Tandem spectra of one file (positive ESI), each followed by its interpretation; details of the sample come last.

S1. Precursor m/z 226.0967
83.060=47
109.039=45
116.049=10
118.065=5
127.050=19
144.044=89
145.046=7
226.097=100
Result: Likely formula C13H11N3O ([M+H]+, ion C13H12N3O+). Likely class: Indoles and derivatives. Retention time: 3.8 min.
Annotated peaks: 226.097: C13H12N3O+ (precursor); 144.044: C9H6NO+; 118.065: C8H8N+; 116.049: C8H6N+; 109.039: C5H5N2O+; 83.060: C4H7N2+

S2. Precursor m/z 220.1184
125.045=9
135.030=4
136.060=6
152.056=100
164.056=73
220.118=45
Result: Likely formula C10H13N5O ([M+H]+, ion C10H14N5O+). Retention time: 4.6 min.
Chance of each structure for C10H13N5O [M+H]+: 8-oxo-isopentenyladenine, CC(C)=CCNc1ncnc2[nH]c(=O)[nH]c12: 0.42; 6-(3-methylbut-2-enylimino)-3,5-dihydropurin-2-one, CC(C)=CCN=C1NC(=O)NC2=NC=NC21: 0.18; not listed: 0.40
Annotated peaks: 220.118: C10H14N5O+ (precursor); 164.056: C6H6N5O+; 152.056: C5H6N5O+; 136.060: C5H6N5+; 135.030: C5H3N4O+; 125.045: C4H5N4O+

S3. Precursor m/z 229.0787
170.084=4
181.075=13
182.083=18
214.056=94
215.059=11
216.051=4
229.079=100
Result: Likely formula C13H12N2S ([M+H]+, ion C13H13N2S+). Retention time: 6.1 min.
Chance of each structure for C13H12N2S [M+H]+: 1-methyl-4-methylthio-beta-carboline, CSc1cnc(C)c2[nH]c3ccccc3c12: 0.41; CSc1ccc2c(c1)[nH]c1c(C)nccc12 (in silico): 0.03; CSc1cc2c([nH]c3ccccc32)c(C)n1 (in silico): 0.03; not listed: 0.53
Annotated peaks: 229.079: C13H13N2S+ (precursor); 181.075: C12H9N2+

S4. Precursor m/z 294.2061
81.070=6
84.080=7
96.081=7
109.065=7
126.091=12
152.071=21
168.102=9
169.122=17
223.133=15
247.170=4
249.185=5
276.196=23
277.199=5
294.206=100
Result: The ion is C17H28NO3+. Retention time: 7.7 min.
Annotated peaks: 294.206: C17H28NO3+ (precursor); 276.196: C17H26NO2+; 249.185: C16H25O2+; 247.170: C16H23O2+; 223.133: C13H19O3+; 169.122: C10H17O2+; 168.102: C9H14NO2+; 152.071: C8H10NO2+; 126.091: C7H12NO+; 109.065: C7H9O+; 96.081: C6H10N+; 84.080: C5H10N+; 81.070: C6H9+

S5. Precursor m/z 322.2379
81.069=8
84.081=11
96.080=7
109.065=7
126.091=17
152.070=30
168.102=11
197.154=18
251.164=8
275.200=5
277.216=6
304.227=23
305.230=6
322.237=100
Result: Likely formula C19H31NO3 ([M+H]+, ion C19H32NO3+). Retention time: 9.3 min.
Annotated peaks: 322.237: C19H32NO3+ (precursor); 304.227: C19H30NO2+; 277.216: C18H29O2+; 275.200: C18H27O2+; 251.164: C15H23O3+; 197.154: C12H21O2+; 168.102: C9H14NO2+; 152.070: C8H10NO2+; 126.091: C7H12NO+; 109.065: C7H9O+; 96.080: C6H10N+; 84.081: C5H10N+; 81.069: C6H9+

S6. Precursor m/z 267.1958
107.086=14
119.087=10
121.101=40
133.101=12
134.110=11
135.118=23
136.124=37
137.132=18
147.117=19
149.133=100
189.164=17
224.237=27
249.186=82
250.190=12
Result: The ion is C16H27O3+. Retention time: 10.0 min.
Annotated peaks: 249.186: C16H25O2+; 189.164: C14H21+; 149.133: C11H17+; 147.117: C11H15+; 137.132: C10H17+; 135.118: C10H15+; 133.101: C10H13+; 121.101: C9H13+; 107.086: C8H11+

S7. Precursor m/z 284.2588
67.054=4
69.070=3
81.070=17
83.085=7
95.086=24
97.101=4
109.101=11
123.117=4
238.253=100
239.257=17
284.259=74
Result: Likely formula C17H33NO2 ([M+H]+, ion C17H34NO2+). Retention time: 10.4 min.
Chance of each structure for C17H33NO2 [M+H]+: CCCCCCCCCCCC1CCCC(C(=O)O)N1 (in silico): 0.09; CCCCCCC=CCCCCCCCC(N)C(=O)O (in silico): 0.08; 5-dodecylpyrrolidine-2-carboxylic acid, CCCCCCCCCCCCC1CCC(C(=O)O)N1: 0.08; not listed: 0.75
Annotated peaks: 284.259: C17H34NO2+ (precursor); 238.253: C16H32N+; 109.101: C8H13+; 97.101: C7H13+; 95.086: C7H11+; 83.085: C6H11+; 81.070: C6H9+; 67.054: C5H7+

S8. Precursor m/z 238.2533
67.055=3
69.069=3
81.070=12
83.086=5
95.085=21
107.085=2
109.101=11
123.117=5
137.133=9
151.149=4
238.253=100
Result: The ion is C16H32N+. Retention time: 10.4 min.
Annotated peaks: 238.253: C16H32N+ (precursor); 151.149: C11H19+; 137.133: C10H17+; 123.117: C9H15+; 109.101: C8H13+; 107.085: C8H11+; 95.085: C7H11+; 83.086: C6H11+; 81.070: C6H9+; 69.069: C5H9+; 67.055: C5H7+

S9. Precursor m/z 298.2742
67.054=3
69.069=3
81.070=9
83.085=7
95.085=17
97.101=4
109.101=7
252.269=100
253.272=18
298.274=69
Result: Likely formula C18H35NO2 ([M+H]+, ion C18H36NO2+). Retention time: 11.0 min.
Chance of each structure for C18H35NO2 [M+H]+: 2-aminooctadec-9-enoic acid, CCCCCCCCC=CCCCCCCC(N)C(=O)O: 0.41; 6-dodecylpiperidine-2-carboxylic acid, CCCCCCCCCCCCC1CCCC(C(=O)O)N1: 0.06; not listed: 0.53
Annotated peaks: 298.274: C18H36NO2+ (precursor); 252.269: C17H34N+; 109.101: C8H13+; 95.085: C7H11+; 83.085: C6H11+; 81.070: C6H9+

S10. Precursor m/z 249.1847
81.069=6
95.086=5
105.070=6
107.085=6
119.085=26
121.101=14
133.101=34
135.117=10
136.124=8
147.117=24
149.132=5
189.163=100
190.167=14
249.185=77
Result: The ion is C16H25O2+. Retention time: 11.6 min.
Annotated peaks: 249.185: C16H25O2+ (precursor); 189.163: C14H21+; 149.132: C11H17+; 147.117: C11H15+; 135.117: C10H15+; 133.101: C10H13+; 121.101: C9H13+; 119.085: C9H11+; 107.085: C8H11+; 105.070: C8H9+; 95.086: C7H11+; 81.069: C6H9+

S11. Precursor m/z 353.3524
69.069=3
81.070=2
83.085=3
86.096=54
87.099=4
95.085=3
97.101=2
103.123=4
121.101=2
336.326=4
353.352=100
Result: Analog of FA 17:1 amide of putrescine; mass difference +14.0157, +CH2. So [M+H]+ of C22H44N2O. Probably one more CH2 (methylated form or homolog); the site is not known. Treat the relationship as a lead only. Retention time: 11.6 min.
Annotated peaks: 353.352: C22H45N2O+ (precursor); 336.326: C22H42NO+; 121.101: C9H13+; 103.123: C5H15N2+; 97.101: C7H13+; 95.085: C7H11+; 86.096: C5H12N+; 83.085: C6H11+; 81.070: C6H9+; 69.069: C5H9+

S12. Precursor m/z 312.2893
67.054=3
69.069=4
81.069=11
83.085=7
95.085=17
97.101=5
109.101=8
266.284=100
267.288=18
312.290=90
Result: Likely formula C19H37NO2 ([M+H]+, ion C19H38NO2+). Likely class: Carboxylic acids and derivatives. Retention time: 11.7 min.
Annotated peaks: 312.290: C19H38NO2+ (precursor); 266.284: C18H36N+; 109.101: C8H13+; 97.101: C7H13+; 95.085: C7H11+; 83.085: C6H11+; 81.069: C6H9+

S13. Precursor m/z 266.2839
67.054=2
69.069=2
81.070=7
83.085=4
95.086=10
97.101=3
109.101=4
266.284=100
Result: The ion is C18H36N+. Retention time: 11.7 min.
Annotated peaks: 266.284: C18H36N+ (precursor); 109.101: C8H13+; 97.101: C7H13+; 95.086: C7H11+; 83.085: C6H11+; 81.070: C6H9+; 69.069: C5H9+; 67.054: C5H7+

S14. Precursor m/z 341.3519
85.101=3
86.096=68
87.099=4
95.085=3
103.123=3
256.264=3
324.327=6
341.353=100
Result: Likely formula C21H44N2O ([M+H]+, ion C21H45N2O+). Likely class: Fatty Acyls. Retention time: 11.9 min.
Chance of each structure for C21H44N2O [M+H]+: N-(5-aminopentyl)hexadecanamide, CCCCCCCCCCCCCCCC(=O)NCCCCCN (in silico): 0.11; not listed: 0.89
Annotated peaks: 341.353: C21H45N2O+ (precursor); 324.327: C21H42NO+; 103.123: C5H15N2+; 95.085: C7H11+; 86.096: C5H12N+

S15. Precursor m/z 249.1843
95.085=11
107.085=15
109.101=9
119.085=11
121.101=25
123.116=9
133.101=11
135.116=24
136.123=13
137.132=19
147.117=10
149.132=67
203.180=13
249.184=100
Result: The ion is C16H25O2+. Retention time: 12.2 min.
Annotated peaks: 249.184: C16H25O2+ (precursor); 203.180: C15H23+; 149.132: C11H17+; 147.117: C11H15+; 137.132: C10H17+; 135.116: C10H15+; 133.101: C10H13+; 123.116: C9H15+; 121.101: C9H13+; 119.085: C9H11+; 109.101: C8H13+; 107.085: C8H11+; 95.085: C7H11+

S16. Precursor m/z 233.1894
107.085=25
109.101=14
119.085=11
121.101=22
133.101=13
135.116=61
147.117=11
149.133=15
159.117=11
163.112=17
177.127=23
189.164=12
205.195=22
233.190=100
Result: The ion is C16H25O+. Retention time: 13.0 min.
Annotated peaks: 233.190: C16H25O+ (precursor); 205.195: C15H25+; 189.164: C14H21+; 177.127: C12H17O+; 163.112: C11H15O+; 159.117: C12H15+; 149.133: C11H17+; 147.117: C11H15+; 135.116: C10H15+; 133.101: C10H13+; 121.101: C9H13+; 119.085: C9H11+; 109.101: C8H13+; 107.085: C8H11+

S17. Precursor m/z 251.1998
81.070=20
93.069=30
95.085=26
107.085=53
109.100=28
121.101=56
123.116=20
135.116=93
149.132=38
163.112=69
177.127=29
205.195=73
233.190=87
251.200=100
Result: Likely formula C16H26O2 ([M+H]+, ion C16H27O2+). Retention time: 13.0 min.
Chance of each structure for C16H26O2 [M+H]+: 3,7,10,11-tetramethyldodeca-2,4,10-trienoic acid, CC(C=CCC(C)CCC(C)=C(C)C)=CC(=O)O: 0.09; 3,7,11-trimethyltrideca-2,4,10-trienoic acid, CCC(C)=CCCC(C)CC=CC(C)=CC(=O)O: 0.07; Sclareolide, CC1(C)CCCC2(C)C1CCC1(C)OC(=O)CC12: 0.04; not listed: 0.80
Annotated peaks: 251.200: C16H27O2+ (precursor); 233.190: C16H25O+; 205.195: C15H25+; 177.127: C12H17O+; 163.112: C11H15O+; 149.132: C11H17+; 135.116: C10H15+; 123.116: C9H15+; 121.101: C9H13+; 109.100: C8H13+; 107.085: C8H11+; 95.085: C7H11+; 93.069: C7H9+; 81.070: C6H9+

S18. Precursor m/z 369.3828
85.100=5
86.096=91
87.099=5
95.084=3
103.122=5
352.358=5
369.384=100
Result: Likely formula C23H48N2O ([M+H]+, ion C23H49N2O+). Retention time: 13.3 min.
Annotated peaks: 369.384: C23H49N2O+ (precursor); 352.358: C23H46NO+; 103.122: C5H15N2+; 86.096: C5H12N+; 85.100: C6H13+

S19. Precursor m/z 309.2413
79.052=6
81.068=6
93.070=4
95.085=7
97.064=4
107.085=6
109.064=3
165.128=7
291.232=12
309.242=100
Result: The ion is C19H33O3+. Retention time: 13.6 min.
Annotated peaks: 309.242: C19H33O3+ (precursor); 291.232: C19H31O2+; 165.128: C11H17O+; 109.064: C7H9O+; 107.085: C8H11+; 97.064: C6H9O+; 95.085: C7H11+; 93.070: C7H9+; 81.068: C6H9+

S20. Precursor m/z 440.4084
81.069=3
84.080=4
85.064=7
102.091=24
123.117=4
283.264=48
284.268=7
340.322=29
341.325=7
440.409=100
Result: Likely formula C27H53NO3 ([M+H]+, ion C27H54NO3+). Likely class: Fatty Acyls. Retention time: 13.6 min.
Chance of each structure for C27H53NO3 [M+H]+: CCCCCCCCCCCCCCCC(=O)OCCN1C(C)(C)CC(O)CC1(C)C (in silico): 0.21; not listed: 0.79
Annotated peaks: 440.409: C27H54NO3+ (precursor); 340.322: C21H42NO2+; 283.264: C18H35O2+; 123.117: C9H15+; 102.091: C5H12NO+; 85.064: C5H9O+; 84.080: C5H10N+; 81.069: C6H9+

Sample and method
Sample origin: Burkholderia
Instrument: impact
Sample: time: 48 h; strain: Burkholderia multivorans ATCC 17616; extract: ethyl acetate; medium: LB
Dataset: Burkholderia trimethoprim LB
